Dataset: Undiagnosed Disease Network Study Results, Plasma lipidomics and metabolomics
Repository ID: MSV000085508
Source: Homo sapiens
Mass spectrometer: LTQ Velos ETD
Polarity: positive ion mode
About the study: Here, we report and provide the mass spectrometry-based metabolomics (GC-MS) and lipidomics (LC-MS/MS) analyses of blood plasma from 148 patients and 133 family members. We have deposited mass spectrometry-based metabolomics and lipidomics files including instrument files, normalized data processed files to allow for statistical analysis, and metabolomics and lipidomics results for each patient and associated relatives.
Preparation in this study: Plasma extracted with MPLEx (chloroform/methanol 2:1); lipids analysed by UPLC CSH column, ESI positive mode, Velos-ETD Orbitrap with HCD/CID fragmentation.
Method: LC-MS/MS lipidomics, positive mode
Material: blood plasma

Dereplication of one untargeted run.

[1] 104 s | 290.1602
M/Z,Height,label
101.060,108,C5H9O2+ (loss of C8H15NO4)
109.065,48,C7H9O+ (loss of C6H15NO5)
111.044,76,C6H7O2+ (loss of C7H17NO4)
113.060,57,C6H9O2+ (loss of C7H15NO4)
127.076,225,C7H11O2+ (loss of C6H13NO4)
139.112,108,C9H15O+ (loss of C4H9NO5)
167.107,187,C10H15O2+ (loss of C3H9NO4)
169.086,1000,C9H13O3+ (loss of C4H11NO3)
185.118,160,C10H17O3+ (loss of C3H7NO3)
209.118,55,C12H17O3+ (loss of CH7NO3)
227.128,337,C12H19O4+ (loss of CH5NO2)
237.113,85,C13H17O4+ (loss of 2 H2O + NH3)
255.123,81,C13H19O5+ (loss of H2O + NH3)
273.134,109,C13H21O6+ (loss of NH3)
Result: The ion is C13H24NO6+.

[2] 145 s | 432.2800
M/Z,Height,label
131.070,31,
133.086,1000,C6H13O3+ from *CCOCCOCCO
177.113,273,C8H17O4+ from *CCOCCOCCOCCO
221.139,45,C10H21O5+ from *CCOCCOCCOCCOCCO
371.229,32,
415.255,123,C18H39O10+ (loss of NH3)
Result: [M+NH4]+ of C18H38O10: Nonaethylene glycol, OCCOCCOCCOCCOCCOCCOCCOCCOCCO.
Structure candidates for C18H38O10 [M+NH4]+, most likely first: 0.92 Nonaethylene glycol, OCCOCCOCCOCCOCCOCCOCCOCCOCCO; 0.08 something else

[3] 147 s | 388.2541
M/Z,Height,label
133.086,1000,C6H13O3+ from *CCOCCOCCO
177.113,290,C8H17O4+ from *CCOCCOCCOCCO
221.139,37,
283.175,31,
327.202,55,C14H31O8+ from *OCCOCCOCCOCCOCCOCCOCCO
371.229,198,C16H35O9+ (loss of NH3)
Result: [M+NH4]+ of C16H34O9: Octaethylene glycol, OCCOCCOCCOCCOCCOCCOCCOCCO. Likely class: Organooxygen compounds.
Structure candidates for C16H34O9 [M+NH4]+, most likely first: 0.92 Octaethylene glycol, OCCOCCOCCOCCOCCOCCOCCOCCO; 0.08 something else

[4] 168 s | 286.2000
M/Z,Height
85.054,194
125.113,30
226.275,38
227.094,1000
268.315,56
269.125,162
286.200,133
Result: No annotation.

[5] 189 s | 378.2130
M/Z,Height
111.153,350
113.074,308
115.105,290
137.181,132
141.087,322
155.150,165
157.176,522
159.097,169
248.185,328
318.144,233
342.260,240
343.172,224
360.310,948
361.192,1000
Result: Unknown.

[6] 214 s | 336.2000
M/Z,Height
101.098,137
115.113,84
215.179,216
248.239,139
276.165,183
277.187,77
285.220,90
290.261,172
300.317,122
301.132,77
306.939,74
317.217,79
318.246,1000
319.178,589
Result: Unknown.

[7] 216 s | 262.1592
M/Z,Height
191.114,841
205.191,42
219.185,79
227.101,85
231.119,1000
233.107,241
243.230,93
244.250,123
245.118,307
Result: Not annotated.

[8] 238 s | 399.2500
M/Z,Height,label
98.984,48,H4O4P+
101.096,100,C6H13O+
123.042,42,
125.000,34,C2H6O4P+
143.011,138,C2H8O5P+
181.084,32,
199.074,1000,C6H16O5P+
243.100,38,C8H20O6P+ (loss of C10H20O)
267.121,40,
299.163,299,C12H28O6P+ (loss of C6H12O)
Result: Level 3: C18H39O7P | [M+H]+ | Tri(butoxyethyl)phosphate or isomer | O(CCOCCCC)P(=O)(OCCOCCCC)OCCOCCCC

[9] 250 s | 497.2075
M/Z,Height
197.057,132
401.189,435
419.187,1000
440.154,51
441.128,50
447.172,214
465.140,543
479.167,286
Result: Unknown.

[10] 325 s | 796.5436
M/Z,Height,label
121.065,208,C8H9O+
131.071,115,C6H11O3+
133.086,1000,C6H13O3+
147.081,206,C10H11O+
149.097,89,C10H13O+
165.091,221,C10H13O2+
175.097,76,C8H15O4+
177.113,249,C8H17O4+
191.107,75,C12H15O2+
209.118,77,C12H17O3+
233.191,680,C16H25O+
259.206,93,C18H27O+
277.217,944,C18H29O2+
278.220,108,
Result: Likely formula C40H74O14 ([M+NH4]+, ion C40H78NO14+).
Structure candidates for C40H74O14 [M+NH4]+, most likely first: 0.46 Triton X-100.13, CC(C)(C)CC(C)(C)c1ccc(OCCOCCOCCOCCOCCOCCOCCOCCOCCOCCOCCOCCOCCO)cc1; 0.13 CCCCCCCCc1ccc(OCCOCCOCCOCCOCCOCCOCCOCCOCCOCCOCCOCCOCCO)cc1; 0.41 something else

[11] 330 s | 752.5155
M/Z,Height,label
121.065,211,C8H9O+
131.071,105,C6H11O3+
133.086,1000,C6H13O3+
147.081,206,C10H11O+
149.097,82,C10H13O+
165.092,233,C10H13O2+
177.113,264,C8H17O4+
191.107,74,C12H15O2+
209.118,81,C12H17O3+
233.191,651,C16H25O+
234.194,81,
259.206,96,C18H27O+
277.217,934,C18H29O2+
278.220,130,
Result: Likely formula C38H70O13 ([M+NH4]+, ion C38H74NO13+).
Structure candidates for C38H70O13 [M+NH4]+, most likely first: 0.48 CC(C)(C)CC(C)(C)c1ccc(OCCOCCOCCOCCOCCOCCOCCOCCOCCOCCOCCOCCO)cc1; 0.12 CCCCCCCCc1ccc(OCCOCCOCCOCCOCCOCCOCCOCCOCCOCCOCCOCCO)cc1; 0.40 something else

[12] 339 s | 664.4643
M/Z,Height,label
121.065,210,C8H9O+
131.071,78,C6H11O3+
133.086,1000,C6H13O3+
147.081,152,C10H11O+
149.096,66,C10H13O+
165.091,273,C10H13O2+
175.097,50,C8H15O4+
177.112,261,C8H17O4+
191.107,71,C12H15O2+
209.118,107,C12H17O3+
233.190,550,C16H25O+
259.206,89,C18H27O+
277.217,926,C18H29O2+
321.243,85,C20H33O3+
Result: Likely formula C34H62O11 ([M+NH4]+, ion C34H66NO11+).
Structure candidates for C34H62O11 [M+NH4]+, most likely first: 0.47 Oxtoxynol-10, CC(C)(C)CC(C)(C)c1ccc(OCCOCCOCCOCCOCCOCCOCCOCCOCCOCCO)cc1; 0.09 CCCCCCCCc1ccc(OCCOCCOCCOCCOCCOCCOCCOCCOCCOCCO)cc1; 0.03 CCCCCC(C)(C)c1ccc(OCCOCCOCCOCCOCCOCCOCCOCCOCCOCCO)cc1; 0.41 something else

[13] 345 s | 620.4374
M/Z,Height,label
121.065,229,C8H9O+
131.071,73,C6H11O3+
133.086,1000,C6H13O3+
147.081,155,C10H11O+
149.096,52,C10H13O+
165.091,323,C10H13O2+
177.113,274,C8H17O4+
191.107,67,C12H15O2+
209.118,133,C12H17O3+
233.191,529,C16H25O+
259.206,76,C18H27O+
277.217,967,C18H29O2+
321.243,103,C20H33O3+
491.287,63,C24H43O10+ (loss of C8H19N)
Result: Likely formula C32H58O10 ([M+NH4]+, ion C32H62NO10+).
Structure candidates for C32H58O10 [M+NH4]+, most likely first: 0.44 Igepal CA, CC(C)(C)CC(C)(C)c1ccc(OCCOCCOCCOCCOCCOCCOCCOCCOCCO)cc1; 0.14 CCCCCCCCc1ccc(OCCOCCOCCOCCOCCOCCOCCOCCOCCO)cc1; 0.42 something else

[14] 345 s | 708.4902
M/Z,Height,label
121.065,206,C8H9O+
131.070,93,C6H11O3+
133.086,1000,C6H13O3+
147.081,187,C10H11O+
149.096,72,C10H13O+
165.091,243,C10H13O2+
175.097,48,C8H15O4+
177.113,262,C8H17O4+
191.107,70,C12H15O2+
209.118,78,C12H17O3+
233.190,573,C16H25O+
259.206,84,C18H27O+
277.217,934,C18H29O2+
321.243,74,C20H33O3+
Result: Likely formula C36H66O12 ([M+NH4]+, ion C36H70NO12+).
Structure candidates for C36H66O12 [M+NH4]+, most likely first: 0.44 Octoxynol-11, CC(C)(C)CC(C)(C)c1ccc(OCCOCCOCCOCCOCCOCCOCCOCCOCCOCCOCCO)cc1; 0.20 CCCCCCCCc1ccc(OCCOCCOCCOCCOCCOCCOCCOCCOCCOCCOCCO)cc1; 0.36 something else

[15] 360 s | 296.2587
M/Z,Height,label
95.086,123,C7H11+
109.101,113,C8H13+ (loss of C10H21NO2)
121.101,338,C9H13+ (loss of C9H21NO2)
123.117,222,C9H15+ (loss of C9H19NO2)
135.117,165,C10H15+ (loss of C8H19NO2)
141.128,727,C9H17O+ (loss of C9H17NO)
153.128,288,C10H17O+ (loss of C8H17NO)
183.138,217,C11H19O2+ (loss of C7H15N)
233.227,154,C17H29+ (loss of CH5NO2)
243.211,135,C18H27+ (loss of 2 H2O + NH3)
251.238,218,C17H31O+ (loss of CH3NO)
261.222,333,C18H29O+ (loss of H2O + NH3)
279.233,1000,C18H31O2+ (loss of NH3)
296.259,244,C18H34NO2+ precursor
Result: The ion is C18H34NO2+.

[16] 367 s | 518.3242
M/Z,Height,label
104.107,445,C5H14NO+
184.074,1000,C5H15NO4P+
500.315,95,C26H47NO6P+ (loss of H2O)
518.326,192,C26H49NO7P+ precursor
Result: LPC 18:3, C26H48NO7P, [M+H]+; lysophosphatidylcholine by its class-specific fragments.

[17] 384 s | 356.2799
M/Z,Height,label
121.065,379,C8H9O+
133.086,175,
139.076,63,C8H11O2+
165.091,513,C10H13O2+ (loss of C10H25NO2)
209.118,48,
227.128,1000,C12H19O4+ (loss of C8H19N)
339.236,33,
Result: The ion is C20H38NO4+. Likely class: Benzene and substituted derivatives.

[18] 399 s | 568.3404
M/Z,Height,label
104.107,464,C5H14NO+
184.074,1000,C5H15NO4P+
550.331,88,C30H49NO6P+ (loss of H2O)
568.341,142,C30H51NO7P+ precursor
Result: Fragments are those of a lysophosphatidylcholine. Mass fits LPC 22:6, C30H50NO7P, as [M+H]+.

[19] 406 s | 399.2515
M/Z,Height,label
98.984,158,H4O4P+
101.096,177,C6H13O+ from *CCOCCCC
125.000,77,C2H6O4P+
143.011,270,C2H8O5P+
199.073,1000,C6H16O5P+
296.296,59,
299.163,131,C12H28O6P+ from *OP(=O)(OCCOCCCC)OCCOCCCC
Result: [M+H]+ of C18H39O7P: Tri(butoxyethyl)phosphate, CCCCOCCOP(=O)(OCCOCCCC)OCCOCCCC.
Structure candidates for C18H39O7P [M+H]+, most likely first: 0.91 Tri(butoxyethyl)phosphate, CCCCOCCOP(=O)(OCCOCCCC)OCCOCCCC; 0.09 something else

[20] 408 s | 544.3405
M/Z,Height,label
104.107,469,C5H14NO+
184.074,1000,C5H15NO4P+
526.331,96,C28H49NO6P+ (loss of H2O)
544.341,174,C28H51NO7P+ precursor
Result: lysophosphatidylcholine; LPC 20:4; C28H50NO7P; [M+H]+.

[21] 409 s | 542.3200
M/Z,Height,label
104.107,413,C5H14NO+
146.982,49,C2H5NaO4P+
483.250,1000,C23H41NaO7P+ (loss of C3H9N)
542.324,180,C26H50NNaO7P+ precursor
Result: Likely formula C26H50NO7P ([M+Na]+, ion C26H50NNaO7P+).

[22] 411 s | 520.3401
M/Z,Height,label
104.107,453,C5H14NO+
184.074,1000,C5H15NO4P+
502.331,115,C26H49NO6P+ (loss of H2O)
520.341,233,C26H51NO7P+ precursor
Result: Lipid: LPC 18:2 (C26H50NO7P, [M+H]+).

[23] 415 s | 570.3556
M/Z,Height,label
104.107,462,C5H14NO+
184.074,1000,C5H15NO4P+
552.347,97,C30H51NO6P+ (loss of H2O)
570.357,166,C30H53NO7P+ precursor
Result: LPC 22:5, C30H52NO7P, [M+H]+; lysophosphatidylcholine by its class-specific fragments.

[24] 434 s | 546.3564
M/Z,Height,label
104.107,463,C5H14NO+
184.074,1000,C5H15NO4P+
528.346,109,C28H51NO6P+ (loss of H2O)
546.357,226,C28H53NO7P+ precursor
Result: lysophosphatidylcholine; LPC 20:3; C28H52NO7P; [M+H]+.

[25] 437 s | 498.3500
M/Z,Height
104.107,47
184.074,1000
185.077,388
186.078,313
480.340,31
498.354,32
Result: No annotation.

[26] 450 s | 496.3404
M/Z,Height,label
104.107,466,C5H14NO+
184.074,1000,C5H15NO4P+
313.275,39,
478.331,125,C24H49NO6P+ (loss of H2O)
496.341,288,C24H51NO7P+ precursor
Result: LPC 16:0, C24H50NO7P, [M+H]+; lysophosphatidylcholine by its class-specific fragments.

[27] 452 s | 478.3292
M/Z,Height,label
125.000,22,C2H6O4P+
163.016,40,C5H8O4P+
181.027,18,C5H10O5P+
184.074,11,C5H15NO4P+
239.238,6,
283.264,6,
419.258,160,C21H40O6P+ (loss of C3H9N)
420.261,31,
478.331,1000,C24H49NO6P+ precursor
Result: The ion is C24H49NO6P+.

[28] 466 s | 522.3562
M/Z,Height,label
104.107,457,C5H14NO+
184.074,1000,C5H15NO4P+
339.290,37,
504.346,118,C26H51NO6P+ (loss of H2O)
522.357,259,C26H53NO7P+ precursor
Result: lysophosphatidylcholine; LPC 18:1; C26H52NO7P; [M+H]+.

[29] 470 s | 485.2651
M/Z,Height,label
146.982,310,C2H5NaO4P+
261.117,13,
263.133,17,
339.290,201,C21H39O3+ (loss of C2H4NaO4P)
361.274,9,
441.239,42,
485.266,1000,C23H43NaO7P+ precursor
Result: Likely formula C23H43O7P ([M+Na]+, ion C23H43NaO7P+). Likely class: Glycerophospholipids.
Structure candidates for C23H43O7P [M+Na]+, most likely first: 0.17 CCCCCCCCC=CCCCCCCCC(=O)OCC(O)COP1(=O)OCCO1 (in silico); 0.03 C=COP(=O)(O)OCC(O)COC(=O)CCCCCCCC=CCCCCCCCC (in silico); 0.80 something else

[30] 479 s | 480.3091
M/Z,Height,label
104.107,182,C5H14NO+
155.011,47,C3H8O5P+
181.026,56,C5H10O5P+
184.074,71,C5H15NO4P+
240.100,90,C8H19NO5P+
265.253,35,
308.296,76,C20H38NO+ (loss of C3H9O6P)
339.290,1000,C21H39O3+ (loss of C2H8NO4P)
Result: The ion is C23H47NO7P+.

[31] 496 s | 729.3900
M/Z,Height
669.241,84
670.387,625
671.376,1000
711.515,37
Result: No confident match or formula.

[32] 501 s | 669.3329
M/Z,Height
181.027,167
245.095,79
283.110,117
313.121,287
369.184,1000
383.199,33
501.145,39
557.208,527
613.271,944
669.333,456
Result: Unknown.

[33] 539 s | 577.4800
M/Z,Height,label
97.101,35,C7H13+
121.102,49,C9H13+
139.112,86,C9H15O+
171.102,43,C9H15O3+
185.118,68,C10H17O3+
203.129,38,C10H19O4+
279.233,143,C18H31O2+
375.363,45,C26H47O+
391.359,57,C26H47O2+ (loss of C10H18O3)
433.369,54,C28H49O3+ (loss of C8H16O2)
523.453,60,C36H59O2+ (loss of 3 H2O)
541.464,268,C36H61O3+ (loss of 2 H2O)
559.474,430,C36H63O4+ (loss of H2O)
577.485,1000,C36H65O5+ precursor
Result: The ion is C36H65O5+.
